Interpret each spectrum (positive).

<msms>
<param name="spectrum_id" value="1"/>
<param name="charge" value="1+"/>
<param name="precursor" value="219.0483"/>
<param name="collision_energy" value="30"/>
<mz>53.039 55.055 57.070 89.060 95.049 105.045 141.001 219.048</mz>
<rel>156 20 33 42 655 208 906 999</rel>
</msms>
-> Main product ions: 141.001 C6H5O2S+, 95.049 C6H7O+, 53.039 C4H5+. Likely formula C12H10O2S ([M+H]+, ion C12H11O2S+). RT 15.0 min.
Chance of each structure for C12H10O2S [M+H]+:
  Diphenylsulfone, O=S(=O)(c1ccccc1)c1ccccc1: 47%
  none of these: 53%

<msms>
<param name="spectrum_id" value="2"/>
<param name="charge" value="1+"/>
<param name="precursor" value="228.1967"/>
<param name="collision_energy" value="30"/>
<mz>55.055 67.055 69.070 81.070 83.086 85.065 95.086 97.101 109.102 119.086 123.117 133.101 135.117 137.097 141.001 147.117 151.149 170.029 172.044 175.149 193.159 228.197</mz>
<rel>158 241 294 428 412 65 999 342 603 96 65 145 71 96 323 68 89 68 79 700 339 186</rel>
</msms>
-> Ion formula C13H26NO2+; adduct and structure open. RT 15.0 min.

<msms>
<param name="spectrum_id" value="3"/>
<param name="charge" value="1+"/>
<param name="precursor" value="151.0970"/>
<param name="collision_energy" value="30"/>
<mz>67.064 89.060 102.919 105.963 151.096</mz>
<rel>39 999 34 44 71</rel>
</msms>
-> Ion formula C6H15O4+; adduct and structure open. RT 14.8 min.
Chance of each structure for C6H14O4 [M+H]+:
  Triethylene glycol, OCCOCCOCCO: 21%
  none of these: 79%

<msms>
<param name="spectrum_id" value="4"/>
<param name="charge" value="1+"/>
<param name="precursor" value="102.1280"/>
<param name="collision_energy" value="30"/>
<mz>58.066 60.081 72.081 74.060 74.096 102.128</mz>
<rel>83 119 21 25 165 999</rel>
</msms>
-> Assigned ions: 74.096 C4H12N+, 72.081 C4H10N+, 60.081 C3H10N+, 58.066 C3H8N+. Ion formula C6H16N+; adduct and structure open. RT 14.9 min.

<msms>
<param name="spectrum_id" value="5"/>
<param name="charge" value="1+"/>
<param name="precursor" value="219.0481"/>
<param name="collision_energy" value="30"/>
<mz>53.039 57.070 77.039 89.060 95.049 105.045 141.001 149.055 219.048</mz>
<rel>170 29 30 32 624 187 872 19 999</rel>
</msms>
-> Likely formula C12H10O2S ([M+H]+, ion C12H11O2S+). Likely class: Benzene and substituted derivatives. RT 14.8 min.
Chance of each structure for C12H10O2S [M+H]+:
  Diphenylsulfone, O=S(=O)(c1ccccc1)c1ccccc1: 47%
  none of these: 53%

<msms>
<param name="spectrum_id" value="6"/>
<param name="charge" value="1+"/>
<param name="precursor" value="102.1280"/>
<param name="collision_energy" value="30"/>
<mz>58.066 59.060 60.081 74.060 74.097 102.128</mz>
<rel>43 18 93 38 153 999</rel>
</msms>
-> Ion formula C6H16N+; adduct and structure open. Likely class: Organonitrogen compounds. RT 14.9 min.

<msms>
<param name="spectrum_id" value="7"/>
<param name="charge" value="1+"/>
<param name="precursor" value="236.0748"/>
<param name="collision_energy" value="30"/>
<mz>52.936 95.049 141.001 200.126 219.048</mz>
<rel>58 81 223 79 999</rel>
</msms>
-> Peaks explained: 219.048 C12H11O2S+, 141.001 C6H5O2S+, 95.049 C6H7O+. Best structure, with high confidence: Diphenylsulfone, O=S(=O)(c1ccccc1)c1ccccc1 (C12H10O2S, [M+NH4]+). RT 14.8 min.
Chance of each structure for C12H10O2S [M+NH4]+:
  Diphenylsulfone, O=S(=O)(c1ccccc1)c1ccccc1: 95%
  none of these: 5%

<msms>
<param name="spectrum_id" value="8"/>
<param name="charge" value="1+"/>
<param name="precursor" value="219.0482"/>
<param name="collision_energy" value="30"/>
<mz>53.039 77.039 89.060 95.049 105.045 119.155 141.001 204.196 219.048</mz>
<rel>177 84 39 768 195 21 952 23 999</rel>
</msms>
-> Fragment formulas: 141.001 C6H5O2S+, 95.049 C6H7O+, 77.039 C6H5+, 53.039 C4H5+. Likely formula C12H10O2S ([M+H]+, ion C12H11O2S+). Likely class: Benzene and substituted derivatives. RT 14.9 min.
Chance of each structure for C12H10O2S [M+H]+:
  Diphenylsulfone, O=S(=O)(c1ccccc1)c1ccccc1: 47%
  none of these: 53%

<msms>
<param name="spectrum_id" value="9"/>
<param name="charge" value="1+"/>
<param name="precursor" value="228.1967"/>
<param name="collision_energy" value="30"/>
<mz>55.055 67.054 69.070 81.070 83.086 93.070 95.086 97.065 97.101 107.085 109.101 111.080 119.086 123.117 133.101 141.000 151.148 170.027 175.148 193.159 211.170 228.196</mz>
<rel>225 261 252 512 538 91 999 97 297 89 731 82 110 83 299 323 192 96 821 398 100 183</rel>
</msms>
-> Ion formula C13H26NO2+; adduct and structure open. RT 14.9 min.

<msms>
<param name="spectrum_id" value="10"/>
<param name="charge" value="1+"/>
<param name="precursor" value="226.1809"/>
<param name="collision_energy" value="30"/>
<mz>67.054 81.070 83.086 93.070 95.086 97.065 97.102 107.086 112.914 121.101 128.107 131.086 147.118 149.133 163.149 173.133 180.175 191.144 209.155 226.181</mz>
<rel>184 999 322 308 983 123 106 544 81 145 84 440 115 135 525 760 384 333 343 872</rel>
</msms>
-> Ion formula C13H24NO2+; adduct and structure open. RT 14.8 min.

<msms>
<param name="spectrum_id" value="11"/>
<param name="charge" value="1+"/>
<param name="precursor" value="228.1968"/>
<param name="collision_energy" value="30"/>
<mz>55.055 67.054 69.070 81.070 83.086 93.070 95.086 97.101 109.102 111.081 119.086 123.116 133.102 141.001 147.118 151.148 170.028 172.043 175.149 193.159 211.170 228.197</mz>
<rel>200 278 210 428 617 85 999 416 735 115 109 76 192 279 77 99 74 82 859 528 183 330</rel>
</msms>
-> Main product ions: 175.149 C13H19+, 109.102 C8H13+, 95.086 C7H11+. Ion formula C13H26NO2+; adduct and structure open. RT 14.8 min.

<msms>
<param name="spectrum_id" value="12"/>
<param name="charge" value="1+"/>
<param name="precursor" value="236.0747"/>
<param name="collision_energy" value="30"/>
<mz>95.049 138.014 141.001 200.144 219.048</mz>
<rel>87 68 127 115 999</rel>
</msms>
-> Peaks explained: 219.048 C12H11O2S+, 141.001 C6H5O2S+, 95.049 C6H7O+. Best structure, with high confidence: Diphenylsulfone, O=S(=O)(c1ccccc1)c1ccccc1 (C12H10O2S, [M+NH4]+). RT 15.0 min.
Chance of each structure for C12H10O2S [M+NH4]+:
  Diphenylsulfone, O=S(=O)(c1ccccc1)c1ccccc1: 95%
  none of these: 5%

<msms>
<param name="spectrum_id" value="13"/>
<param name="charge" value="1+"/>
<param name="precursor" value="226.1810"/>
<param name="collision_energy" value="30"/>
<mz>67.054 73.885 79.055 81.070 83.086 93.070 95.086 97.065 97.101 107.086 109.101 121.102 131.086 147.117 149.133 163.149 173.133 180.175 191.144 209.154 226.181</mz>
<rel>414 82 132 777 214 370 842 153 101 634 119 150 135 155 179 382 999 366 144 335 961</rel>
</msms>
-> Ion formula C13H24NO2+; adduct and structure open. RT 15.0 min.

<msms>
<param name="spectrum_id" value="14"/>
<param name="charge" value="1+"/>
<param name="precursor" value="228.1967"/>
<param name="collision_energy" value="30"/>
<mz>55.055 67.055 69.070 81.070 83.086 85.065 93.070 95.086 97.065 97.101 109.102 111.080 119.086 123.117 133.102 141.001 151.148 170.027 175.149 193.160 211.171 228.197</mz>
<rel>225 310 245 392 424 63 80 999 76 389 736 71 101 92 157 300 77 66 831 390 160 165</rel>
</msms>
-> Ion formula C13H26NO2+; adduct and structure open. RT 14.9 min.

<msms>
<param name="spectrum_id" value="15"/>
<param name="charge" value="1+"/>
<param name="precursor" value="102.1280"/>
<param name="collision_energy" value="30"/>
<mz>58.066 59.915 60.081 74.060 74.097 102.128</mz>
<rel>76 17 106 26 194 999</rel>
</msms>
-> Assigned ions: 74.097 C4H12N+, 60.081 C3H10N+. Ion formula C6H16N+; adduct and structure open. Likely class: Organonitrogen compounds. RT 14.8 min.

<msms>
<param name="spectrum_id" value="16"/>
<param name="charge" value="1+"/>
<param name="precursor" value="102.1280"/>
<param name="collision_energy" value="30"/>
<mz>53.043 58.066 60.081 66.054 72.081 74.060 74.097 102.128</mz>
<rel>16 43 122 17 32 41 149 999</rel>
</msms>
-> Fragments: 74.097 C4H12N+, 60.081 C3H10N+, 58.066 C3H8N+. Ion formula C6H16N+; adduct and structure open. RT 15.0 min.

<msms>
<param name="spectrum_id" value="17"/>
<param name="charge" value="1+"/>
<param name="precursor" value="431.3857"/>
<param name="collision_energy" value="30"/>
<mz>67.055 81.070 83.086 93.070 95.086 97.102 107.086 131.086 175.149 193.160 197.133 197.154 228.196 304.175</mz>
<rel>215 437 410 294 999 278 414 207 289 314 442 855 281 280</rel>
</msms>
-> Main product ions: 197.154 C12H21O2+, 95.086 C7H11+. Precursor ion composition C24H51N2O4+; no structure assigned. RT 14.8 min.

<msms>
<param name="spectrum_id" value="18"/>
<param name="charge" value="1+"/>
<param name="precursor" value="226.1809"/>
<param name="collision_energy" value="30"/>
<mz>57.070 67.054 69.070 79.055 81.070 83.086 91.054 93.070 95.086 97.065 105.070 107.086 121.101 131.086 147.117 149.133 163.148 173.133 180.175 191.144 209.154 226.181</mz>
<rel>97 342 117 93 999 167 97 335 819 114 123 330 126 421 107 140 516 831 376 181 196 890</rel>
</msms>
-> Assigned ions: 173.133 C13H17+, 95.086 C7H11+, 81.070 C6H9+. Ion formula C13H24NO2+; adduct and structure open. RT 14.9 min.

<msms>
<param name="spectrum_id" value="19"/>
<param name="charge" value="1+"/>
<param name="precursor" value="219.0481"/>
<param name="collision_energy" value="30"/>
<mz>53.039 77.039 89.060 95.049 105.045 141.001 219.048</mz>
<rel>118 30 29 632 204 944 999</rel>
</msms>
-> Ion formula C12H11O2S+; adduct and structure open. Likely class: Benzene and substituted derivatives. RT 14.9 min.

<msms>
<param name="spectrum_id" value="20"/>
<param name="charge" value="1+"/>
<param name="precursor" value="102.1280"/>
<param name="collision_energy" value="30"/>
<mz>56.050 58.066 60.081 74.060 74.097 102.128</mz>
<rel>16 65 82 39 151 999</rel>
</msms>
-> Main product ions: 74.097 C4H12N+, 60.081 C3H10N+, 58.066 C3H8N+. Ion formula C6H16N+; adduct and structure open. Likely class: Organonitrogen compounds. RT 14.8 min.

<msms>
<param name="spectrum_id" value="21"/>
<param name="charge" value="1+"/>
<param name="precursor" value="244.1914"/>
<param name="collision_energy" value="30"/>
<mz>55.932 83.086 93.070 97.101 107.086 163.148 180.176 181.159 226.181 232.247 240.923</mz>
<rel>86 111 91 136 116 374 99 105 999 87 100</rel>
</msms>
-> Likely formula C13H25NO3 ([M+H]+, ion C13H26NO3+). RT 14.9 min.
Chance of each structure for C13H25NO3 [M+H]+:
  12-formamidododecanoic acid, O=CNCCCCCCCCCCCC(=O)O: 16%
  N-Undecanoylglycine, CCCCCCCCCCC(=O)NCC(=O)O: 9%
  13-amino-13-oxotridecanoic acid, NC(=O)CCCCCCCCCCCC(=O)O (in silico): 3%
  none of these: 72%

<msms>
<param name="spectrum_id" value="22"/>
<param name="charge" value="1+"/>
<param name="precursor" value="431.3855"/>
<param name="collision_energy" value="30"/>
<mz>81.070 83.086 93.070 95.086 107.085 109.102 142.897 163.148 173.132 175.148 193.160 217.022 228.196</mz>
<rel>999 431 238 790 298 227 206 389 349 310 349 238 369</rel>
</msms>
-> The ion is best explained as C24H51N2O4+. RT 14.8 min.

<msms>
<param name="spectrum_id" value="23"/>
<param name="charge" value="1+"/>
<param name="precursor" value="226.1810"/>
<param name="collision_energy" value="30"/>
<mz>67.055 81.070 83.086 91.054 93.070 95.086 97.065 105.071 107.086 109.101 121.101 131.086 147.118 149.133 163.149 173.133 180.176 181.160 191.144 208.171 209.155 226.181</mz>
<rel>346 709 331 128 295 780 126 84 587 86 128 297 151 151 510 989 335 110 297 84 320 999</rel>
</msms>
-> Ion formula C13H24NO2+; adduct and structure open. RT 14.9 min.

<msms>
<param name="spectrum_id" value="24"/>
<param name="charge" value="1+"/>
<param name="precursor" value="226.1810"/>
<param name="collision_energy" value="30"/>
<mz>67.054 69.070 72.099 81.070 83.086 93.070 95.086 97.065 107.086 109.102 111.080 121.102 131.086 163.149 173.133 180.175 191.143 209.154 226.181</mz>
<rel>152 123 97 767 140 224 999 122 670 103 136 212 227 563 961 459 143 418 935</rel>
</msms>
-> Ion formula C13H24NO2+; adduct and structure open. RT 14.8 min.

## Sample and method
Organism: Homo sapiens
Acquired on: Thermo Q Exactive Plus Orbitrap
Material: jejunum lumen supernatant
Time: time point 11
Method: HILIC, positive mode
This injection: factor: Time point 11
Dataset: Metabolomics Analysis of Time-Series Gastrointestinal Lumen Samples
